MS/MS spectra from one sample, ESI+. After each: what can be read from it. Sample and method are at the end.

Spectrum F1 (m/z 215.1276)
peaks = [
    (71.0492, 0.342, "C4H7O+"),
    (81.0699, 0.562, "C6H9+"),
    (95.0855, 0.993, "C7H11+"),
    (99.0439, 0.145, "C5H7O2+"),
    (101.0597, 0.164, "C5H9O2+"),
    (109.0648, 0.290, "C7H9O+"),
    (109.1012, 0.207, "C8H13+"),
    (111.0804, 0.142, "C7H11O+"),
    (119.0854, 0.144, "C9H11+"),
    (123.0804, 0.193, "C8H11O+"),
    (127.1117, 0.507, "C8H15O+"),
    (129.0545, 0.167, "C6H9O3+"),
    (133.1012, 0.231, "C10H13+"),
    (137.0961, 0.297, "C9H13O+"),
    (139.0754, 0.150, "C8H11O2+"),
    (151.0753, 0.159, "C9H11O2+"),
    (151.1117, 0.449, "C10H15O+"),
    (154.1225, 0.180),
    (155.1066, 1.000, "C9H15O2+"),
    (179.1066, 0.689, "C11H15O2+"),
    (197.1169, 0.745, "C11H17O3+"),
    (215.1253, 0.353, "C11H19O4+ precursor")
]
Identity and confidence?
Ion formula C11H19O4+; adduct and structure open. tR 2.5 min.

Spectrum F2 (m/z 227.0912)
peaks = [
    (71.0492, 0.166, "C4H7O+"),
    (73.0284, 0.438, "C3H5O2+"),
    (93.0698, 0.210, "C7H9+"),
    (99.0440, 0.149, "C5H7O2+"),
    (100.1121, 0.273),
    (107.0855, 0.182, "C8H11+"),
    (109.0648, 0.149, "C7H9O+"),
    (121.1012, 0.152, "C9H13+"),
    (123.0441, 0.163, "C7H7O2+"),
    (123.0804, 0.256, "C8H11O+"),
    (140.0468, 0.370, "C7H8O3+•"),
    (149.0960, 0.212, "C10H13O+"),
    (155.0702, 1.000, "C8H11O3+"),
    (167.0701, 0.458, "C9H11O3+"),
    (167.1064, 0.177),
    (177.0545, 0.187, "C10H9O3+"),
    (181.0495, 0.961, "C9H9O4+"),
    (183.0308, 0.217),
    (191.1068, 0.180),
    (209.0806, 0.432, "C11H13O4+"),
    (209.1155, 0.201),
    (227.0904, 0.677, "C11H15O5+ precursor")
]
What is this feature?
Likely formula C11H14O5 ([M+H]+, ion C11H15O5+). Likely class: Organooxygen compounds. tR 2.5 min.
Ranked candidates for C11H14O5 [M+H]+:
COc1cc(C(=O)CCO)cc(OC)c1O, p=44%
COc1cc(C(=O)CCO)cc(CO)c1O, p=3%
none of these, p=53%

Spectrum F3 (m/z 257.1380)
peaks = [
    (57.0338, 0.077, "C3H5O+"),
    (75.0441, 0.043, "C3H7O2+"),
    (81.0698, 0.067, "C6H9+"),
    (85.0647, 0.047, "C5H9O+"),
    (99.0440, 0.075, "C5H7O2+"),
    (102.0914, 0.067),
    (105.0699, 0.130, "C8H9+"),
    (123.1167, 0.086, "C9H15+"),
    (133.0647, 0.649, "C9H9O+"),
    (137.0596, 1.000, "C8H9O2+"),
    (138.0630, 0.049),
    (143.0942, 0.066),
    (153.0908, 0.055, "C9H13O2+"),
    (163.0752, 0.066, "C10H11O2+"),
    (165.0909, 0.447, "C10H13O2+"),
    (175.0751, 0.046, "C11H11O2+"),
    (183.1015, 0.115, "C10H15O3+"),
    (193.1386, 0.074),
    (202.1074, 0.080),
    (203.1065, 0.052, "C13H15O2+"),
    (221.1167, 0.069, "C13H17O3+"),
    (257.1365, 0.154, "C13H21O5+ precursor")
]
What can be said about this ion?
Likely formula C13H20O5 ([M+H]+, ion C13H21O5+). tR 2.5 min.
Ranked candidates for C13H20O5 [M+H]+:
2-[4-(3-Hydroxypropyl)-2-methoxyphenoxy]-1,3-propanediol, COc1cc(CCCO)ccc1OC(CO)CO, p=18%
none of these, p=82%

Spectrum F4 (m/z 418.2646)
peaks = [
    (57.0338, 0.100, "C3H5O+"),
    (59.0493, 0.030),
    (87.0441, 0.102, "C4H7O2+"),
    (89.0597, 1.000, "C4H9O2+"),
    (99.0441, 0.024),
    (101.0597, 0.256, "C5H9O2+"),
    (107.0703, 0.051, "C4H11O3+"),
    (133.0859, 0.798, "C6H13O3+"),
    (134.0891, 0.030),
    (145.0858, 0.243, "C7H13O3+"),
    (151.0963, 0.058, "C6H15O4+"),
    (163.0967, 0.030),
    (177.1121, 0.153, "C8H17O4+"),
    (189.1120, 0.081, "C9H17O4+"),
    (195.1228, 0.092, "C8H19O5+"),
    (207.1224, 0.044, "C9H19O5+"),
    (239.1488, 0.044, "C10H23O6+"),
    (251.1486, 0.043),
    (295.1755, 0.022),
    (313.1849, 0.026),
    (401.2379, 0.490, "C17H37O10+"),
    (402.2414, 0.068)
]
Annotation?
Likely formula C17H36O10 ([M+NH4]+, ion C17H40NO10+). Likely class: Glycerolipids. tR 2.6 min.
Ranked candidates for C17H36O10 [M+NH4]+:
OCCOCCOCCOCCOCCOCC(O)COCCOCCO (in silico), p=8%
OCCOCCOCCOCCOCC(O)COCCOCCOCCO (in silico), p=7%
none of these, p=85%

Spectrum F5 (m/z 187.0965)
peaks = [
    (67.0543, 0.018),
    (79.0542, 0.094, "C6H7+"),
    (81.0698, 0.217, "C6H9+"),
    (85.0647, 0.016),
    (95.0854, 0.302, "C7H11+"),
    (96.0888, 0.014),
    (97.0647, 0.014),
    (99.0804, 0.019),
    (101.0233, 0.020),
    (105.0698, 0.090, "C8H9+"),
    (107.0854, 0.013),
    (109.0648, 0.013),
    (123.0803, 1.000, "C8H11O+"),
    (124.0837, 0.052),
    (127.0752, 0.022),
    (133.0647, 0.014),
    (141.0909, 0.224, "C8H13O2+"),
    (151.0752, 0.239, "C9H11O2+"),
    (152.0785, 0.016),
    (159.1015, 0.014),
    (169.0858, 0.121, "C9H13O3+"),
    (187.0965, 0.141, "C9H15O4+ precursor")
]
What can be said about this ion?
Ion formula C9H15O4+; adduct and structure open. tR 2.6 min.

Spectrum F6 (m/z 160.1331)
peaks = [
    (55.0545, 0.024),
    (62.0602, 1.000, "C2H8NO+"),
    (63.0637, 0.015),
    (69.0699, 0.021),
    (71.0856, 0.274, "C5H11+"),
    (95.0855, 0.054, "C7H11+"),
    (96.0888, 0.018),
    (97.0648, 0.034),
    (99.0804, 0.233, "C6H11O+"),
    (105.0699, 0.067),
    (113.9637, 0.035),
    (114.0914, 0.017),
    (119.0855, 0.386),
    (131.9742, 0.027),
    (133.0649, 0.026),
    (133.1011, 0.058),
    (137.9869, 0.038),
    (138.0341, 0.121),
    (141.0909, 0.016),
    (142.1226, 0.067, "C8H16NO+"),
    (143.1066, 0.169, "C8H15O2+"),
    (160.1330, 0.085, "C8H18NO2+ precursor")
]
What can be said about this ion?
Ion formula C8H18NO2+; adduct and structure open. tR 2.6 min.

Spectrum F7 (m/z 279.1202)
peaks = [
    (81.0699, 0.025, "C6H9+"),
    (87.0440, 0.010, "C4H7O2+"),
    (95.0492, 0.012, "C6H7O+"),
    (95.0855, 0.041, "C7H11+"),
    (99.0441, 0.013, "C5H7O2+"),
    (105.0697, 0.016, "C8H9+"),
    (107.0857, 0.010, "C8H11+"),
    (109.0647, 0.016, "C7H9O+"),
    (123.0803, 0.122, "C8H11O+"),
    (124.0835, 0.016),
    (125.0960, 0.010, "C8H13O+"),
    (135.0805, 0.010, "C9H11O+"),
    (141.0909, 0.039, "C8H13O2+"),
    (149.0232, 0.055, "C8H5O3+"),
    (149.0964, 0.010, "C10H13O+"),
    (151.0752, 0.070, "C9H11O2+"),
    (159.1017, 0.024, "C8H15O3+"),
    (169.0857, 0.033, "C9H13O3+"),
    (187.0965, 0.057, "C9H15O4+"),
    (243.1225, 0.177, "C12H19O5+"),
    (244.1257, 0.042),
    (279.1197, 1.000, "C13H20NaO5+ precursor")
]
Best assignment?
Likely formula C13H20O5 ([M+Na]+, ion C13H20NaO5+). tR 2.6 min.

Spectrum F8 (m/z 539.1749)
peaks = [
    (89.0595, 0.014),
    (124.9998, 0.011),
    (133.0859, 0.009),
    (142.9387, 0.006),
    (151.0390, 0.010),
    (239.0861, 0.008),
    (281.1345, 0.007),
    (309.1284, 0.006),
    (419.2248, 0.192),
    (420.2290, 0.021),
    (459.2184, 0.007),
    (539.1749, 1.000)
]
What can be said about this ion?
Unassigned. tR 2.6 min.

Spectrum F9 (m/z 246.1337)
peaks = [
    (72.0808, 0.286, "C4H10N+"),
    (83.0854, 0.273, "C6H11+"),
    (85.0396, 0.121),
    (90.0549, 0.295, "C3H8NO2+"),
    (98.0600, 0.139, "C5H8NO+"),
    (99.0441, 0.144, "C5H7O2+"),
    (111.0804, 0.194, "C7H11O+"),
    (116.0706, 0.370, "C5H10NO2+"),
    (123.0804, 0.111, "C8H11O+"),
    (125.0960, 0.108, "C8H13O+"),
    (141.0910, 0.175, "C8H13O2+"),
    (153.0908, 0.142, "C9H13O2+"),
    (154.1224, 0.118, "C9H16NO+"),
    (169.0859, 0.281, "C9H13O3+"),
    (175.0968, 0.217, "C8H15O4+"),
    (182.1176, 0.301, "C10H16NO2+"),
    (183.1017, 0.272, "C10H15O3+"),
    (188.1069, 0.238),
    (200.1280, 0.901, "C10H18NO3+"),
    (228.1227, 0.432, "C11H18NO4+"),
    (229.1056, 0.224),
    (246.1335, 1.000, "C11H20NO5+ precursor")
]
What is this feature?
Likely formula C11H19NO5 ([M+H]+, ion C11H20NO5+). Likely class: Carboxylic acids and derivatives. tR 2.7 min.
Ranked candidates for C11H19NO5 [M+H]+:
CC(NC(=O)CCCCCCC(=O)O)C(=O)O (in silico), p=7%
9-(carboxymethylamino)-9-oxononanoic acid, O=C(O)CCCCCCCC(=O)NCC(=O)O (in silico), p=3%
none of these, p=90%

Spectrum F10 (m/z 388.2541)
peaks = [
    (73.0647, 0.011),
    (87.0440, 0.038),
    (89.0596, 1.000, "C4H9O2+"),
    (90.0629, 0.029),
    (107.0702, 0.020),
    (131.0702, 0.015),
    (133.0857, 0.610, "C6H13O3+"),
    (134.0891, 0.026),
    (177.1119, 0.193, "C8H17O4+"),
    (221.1381, 0.024),
    (239.1486, 0.013),
    (283.1748, 0.026),
    (327.2009, 0.022),
    (371.2269, 0.259, "C16H35O9+"),
    (372.2305, 0.030)
]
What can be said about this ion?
Octaethylene glycol, OCCOCCOCCOCCOCCOCCOCCOCCO; C16H34O9, [M+NH4]+. No standard was run. Likely class: Organooxygen compounds. tR 2.7 min.
Ranked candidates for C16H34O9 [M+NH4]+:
Octaethylene glycol, OCCOCCOCCOCCOCCOCCOCCOCCO, p=91%
none of these, p=9%

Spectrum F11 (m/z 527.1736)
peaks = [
    (140.0681, 0.005),
    (169.0468, 0.008, "C6H10NaO4+"),
    (185.0419, 0.030, "C6H10NaO5+"),
    (189.0528, 0.008, "C9H10NaO3+"),
    (220.0704, 0.068, "C10H13NaO4+•"),
    (221.0780, 0.050, "C10H14NaO4+"),
    (227.0523, 0.007, "C8H12NaO6+"),
    (267.0835, 0.021, "C11H16NaO6+"),
    (269.0628, 0.009, "C10H14NaO7+"),
    (311.0728, 0.008, "C12H16NaO8+"),
    (329.0840, 0.113, "C12H18NaO9+"),
    (330.0847, 0.008),
    (383.1305, 0.044, "C16H24NaO9+"),
    (425.1424, 0.014),
    (465.1729, 0.105, "C21H30NaO10+"),
    (466.1769, 0.013),
    (467.1518, 0.059, "C20H28NaO11+"),
    (468.1568, 0.009),
    (509.1560, 0.008),
    (527.1732, 1.000, "C22H32NaO13+ precursor")
]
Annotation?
Likely formula C22H32O13 ([M+Na]+, ion C22H32NaO13+). tR 2.7 min.
Ranked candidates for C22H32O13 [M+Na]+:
COc1cc(CCO)cc(OC)c1OC1OC(COC(=O)CC(C)(O)CC(=O)O)C(O)C(O)C1O (in silico), p=10%
COc1cc(CC(O)CO)ccc1OC1OC(COC(=O)CC(C)(O)CC(=O)O)C(O)C(O)C1O (in silico), p=4%
none of these, p=86%

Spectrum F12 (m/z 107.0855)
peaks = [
    (53.0389, 0.020),
    (60.0447, 0.008),
    (65.0387, 0.065, "C5H5+"),
    (67.0543, 0.059, "C5H7+"),
    (79.0542, 0.751, "C6H7+"),
    (80.0495, 0.020),
    (80.0575, 0.036),
    (91.0542, 0.804, "C7H7+"),
    (92.0574, 0.037),
    (92.0621, 0.026),
    (95.0491, 0.048),
    (105.0699, 0.351),
    (107.0854, 1.000, "C8H11+ precursor")
]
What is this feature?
Ion formula C8H11+; adduct and structure open. tR 2.7 min.

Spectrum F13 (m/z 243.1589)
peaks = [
    (81.0699, 0.169, "C6H9+"),
    (95.0491, 1.000, "C6H7O+"),
    (95.0854, 0.182, "C7H11+"),
    (99.0440, 0.439, "C5H7O2+"),
    (101.0596, 0.179, "C5H9O2+"),
    (107.0854, 0.220, "C8H11+"),
    (109.0648, 0.446, "C7H9O+"),
    (109.1011, 0.212, "C8H13+"),
    (119.0855, 0.196, "C9H11+"),
    (123.0804, 0.527, "C8H11O+"),
    (125.0960, 0.332, "C8H13O+"),
    (149.0960, 0.561, "C10H13O+"),
    (153.0909, 0.740, "C9H13O2+"),
    (155.0701, 0.196, "C8H11O3+"),
    (161.0961, 0.204, "C11H13O+"),
    (167.1066, 0.269, "C10H15O2+"),
    (179.1065, 0.194, "C11H15O2+"),
    (189.0909, 0.234),
    (207.1014, 0.298),
    (207.1378, 0.846, "C13H19O2+"),
    (225.1109, 0.178),
    (225.1479, 0.333, "C13H21O3+")
]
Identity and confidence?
Likely formula C13H22O4 ([M+H]+, ion C13H23O4+). tR 2.7 min.

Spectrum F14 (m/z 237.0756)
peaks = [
    (59.0494, 0.020),
    (85.0648, 0.012),
    (87.0439, 0.019),
    (93.0698, 0.011),
    (95.0491, 0.018),
    (99.0440, 0.023),
    (101.0598, 0.011),
    (109.0648, 0.023),
    (129.0546, 0.012),
    (135.0805, 0.013),
    (147.0651, 0.013),
    (149.0232, 0.365, "C8H5O3+"),
    (149.0961, 0.012),
    (150.0266, 0.013),
    (173.0961, 0.012),
    (177.0910, 0.020),
    (191.1064, 0.019),
    (193.0495, 1.000, "C10H9O4+"),
    (194.0529, 0.048),
    (219.0994, 0.021),
    (219.1351, 0.014),
    (237.0752, 0.505, "C12H13O5+ precursor")
]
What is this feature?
Ion formula C12H13O5+; adduct and structure open. tR 2.7 min.
Ranked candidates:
Bis(2-Hydroxyethyl) terephthalate, O=C(OCCO)c1ccc(C(=O)OCCO)cc1 as [M+H-H2O]+, p=25%
O=C1OCCOCCOC(=O)c2ccccc21 as [M+H]+, p=8%
O=C1OCCOCCOC(=O)c2cccc1c2 as [M+H]+, p=7%
O=C1OCCOCCOC(=O)c2ccc1cc2 as [M+H]+, p=7%
none of these, p=53%

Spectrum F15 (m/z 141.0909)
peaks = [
    (55.0181, 0.046, "C3H3O+"),
    (55.0545, 0.045, "C4H7+"),
    (57.0702, 0.054, "C4H9+"),
    (67.0543, 0.085, "C5H7+"),
    (71.0492, 0.040),
    (81.0699, 0.201, "C6H9+"),
    (83.0855, 0.051, "C6H11+"),
    (85.0284, 0.075, "C4H5O2+"),
    (85.0648, 0.047, "C5H9O+"),
    (95.0492, 0.157, "C6H7O+"),
    (95.0855, 1.000, "C7H11+"),
    (96.0889, 0.059),
    (97.0648, 0.550, "C6H9O+"),
    (97.1012, 0.064, "C7H13+"),
    (99.0440, 0.038),
    (99.0805, 0.044, "C6H11O+"),
    (113.0961, 0.063, "C7H13O+"),
    (113.9637, 0.078),
    (123.0804, 0.151, "C8H11O+"),
    (125.0961, 0.048),
    (131.9741, 0.046),
    (141.0910, 0.224, "C8H13O2+ precursor")
]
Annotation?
Ion formula C8H13O2+; adduct and structure open. Co-elutes with F9, which gives this ion as a fragment: possibly formed in the source. tR 2.7 min.

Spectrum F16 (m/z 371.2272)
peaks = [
    (87.0440, 0.040),
    (89.0596, 1.000, "C4H9O2+"),
    (90.0630, 0.023),
    (107.0703, 0.014),
    (131.0702, 0.012),
    (133.0858, 0.554, "C6H13O3+"),
    (134.0892, 0.018),
    (177.1120, 0.149, "C8H17O4+"),
    (221.1382, 0.016),
    (283.1750, 0.015),
    (327.2007, 0.019),
    (371.2273, 0.073, "C16H35O9+ precursor")
]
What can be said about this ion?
Octaethylene glycol, OCCOCCOCCOCCOCCOCCOCCOCCO; C16H34O9, [M+H]+. No standard was run. Likely class: Organooxygen compounds. tR 2.7 min.
Ranked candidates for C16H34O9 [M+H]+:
Octaethylene glycol, OCCOCCOCCOCCOCCOCCOCCOCCO, p=92%
none of these, p=8%

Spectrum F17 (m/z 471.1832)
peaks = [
    (83.0104, 0.007, "C2H4NaO2+"),
    (95.0102, 0.009, "C3H4NaO2+"),
    (96.0181, 0.006),
    (112.0131, 0.009),
    (113.0209, 0.018, "C3H6NaO3+"),
    (157.0467, 0.005),
    (185.0419, 0.029, "C6H10NaO5+"),
    (189.0522, 0.005),
    (201.0369, 0.018, "C6H10NaO6+"),
    (202.0446, 0.006),
    (203.0526, 0.020, "C6H12NaO6+"),
    (219.0626, 0.009, "C10H12NaO4+"),
    (234.0860, 0.148, "C11H15NaO4+•"),
    (235.0923, 0.023),
    (259.0784, 0.053, "C9H16NaO7+"),
    (277.1044, 0.019, "C13H18NaO5+"),
    (309.1310, 0.008, "C14H22NaO6+"),
    (440.1638, 0.016, "C19H29NaO10+•"),
    (441.1726, 0.044, "C19H30NaO10+"),
    (471.1831, 1.000, "C20H32NaO11+ precursor")
]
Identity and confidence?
Likely formula C20H32O11 ([M+Na]+, ion C20H32NaO11+). Likely class: Benzene and substituted derivatives. tR 2.7 min.
Ranked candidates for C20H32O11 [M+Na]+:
COc1cc(CCCO)cc(OC)c1OC(CO)COC1OC(CO)C(O)C(O)C1O (in silico), p=19%
COc1cc(OC(CO)COC2OC(CO)C(O)C(O)C2O)c(OC)cc1CCCO, p=13%
none of these, p=68%

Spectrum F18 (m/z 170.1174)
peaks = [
    (55.0545, 0.281, "C4H7+"),
    (57.0701, 0.087, "C4H9+"),
    (67.0543, 0.245, "C5H7+"),
    (69.0335, 0.105, "C4H5O+"),
    (79.0542, 0.324, "C6H7+"),
    (81.0698, 0.149, "C6H9+"),
    (83.0854, 0.604, "C6H11+"),
    (86.0599, 0.109, "C4H8NO+"),
    (93.0698, 0.204, "C7H9+"),
    (97.1011, 1.000, "C7H13+"),
    (100.1120, 0.107, "C6H14N+"),
    (107.0854, 0.917, "C8H11+"),
    (109.1011, 0.139, "C8H13+"),
    (111.0804, 0.100, "C7H11O+"),
    (124.1120, 0.558, "C8H14N+"),
    (125.0960, 0.998, "C8H13O+"),
    (135.0803, 0.481, "C9H11O+"),
    (142.1226, 0.408, "C8H16NO+"),
    (148.0183, 0.124),
    (152.1067, 0.105, "C9H14NO+"),
    (153.0908, 0.282, "C9H13O2+"),
    (170.1174, 0.917, "C9H16NO2+ precursor")
]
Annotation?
Ion formula C9H16NO2+; adduct and structure open. tR 2.7 min.

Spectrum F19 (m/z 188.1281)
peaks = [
    (55.0545, 0.029),
    (67.0543, 0.035),
    (69.0335, 0.018),
    (79.0542, 0.034),
    (81.0698, 0.028),
    (83.0854, 0.078, "C6H11+"),
    (93.0698, 0.029),
    (97.1011, 0.180, "C7H13+"),
    (107.0855, 0.207, "C8H11+"),
    (109.1011, 0.022),
    (123.0804, 0.030),
    (124.1120, 0.078, "C8H14N+"),
    (125.0960, 0.268, "C8H13O+"),
    (135.0803, 0.191, "C9H11O+"),
    (142.1226, 0.181, "C8H16NO+"),
    (143.0177, 0.033),
    (152.1068, 0.066, "C9H14NO+"),
    (153.0909, 0.174, "C9H13O2+"),
    (165.0308, 0.016),
    (170.1174, 1.000, "C9H16NO2+"),
    (171.1014, 0.029),
    (171.1205, 0.066)
]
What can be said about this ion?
Ion formula C9H18NO3+; adduct and structure open. Likely class: Fatty Acyls. tR 2.7 min.

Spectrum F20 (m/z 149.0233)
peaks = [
    (55.0182, 0.007),
    (57.0338, 0.005),
    (65.0387, 0.014),
    (79.0542, 0.006),
    (91.0541, 0.017),
    (93.0335, 0.014),
    (93.0699, 0.028),
    (95.0491, 0.008),
    (105.0335, 0.452, "C7H5O+"),
    (105.0697, 0.009),
    (106.0367, 0.022),
    (107.0492, 0.010),
    (107.0854, 0.039),
    (111.0439, 0.009),
    (121.0284, 0.139, "C7H5O2+"),
    (121.0647, 0.029),
    (121.1011, 0.017),
    (122.0314, 0.006),
    (131.0855, 0.041),
    (132.1019, 0.010),
    (149.0233, 1.000, "C8H5O3+ precursor")
]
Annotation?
Ion formula C8H5O3+; adduct and structure open. tR 2.7 min.

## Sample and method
Source given for the study: built environment
MS platform: Q Exactive
Surface location: stair_handrail
Extract: 50% ethanol
Material: metal surface swab
Method: C18 positive ESI Q Exactive Plus
Setting: teaching building
Dataset: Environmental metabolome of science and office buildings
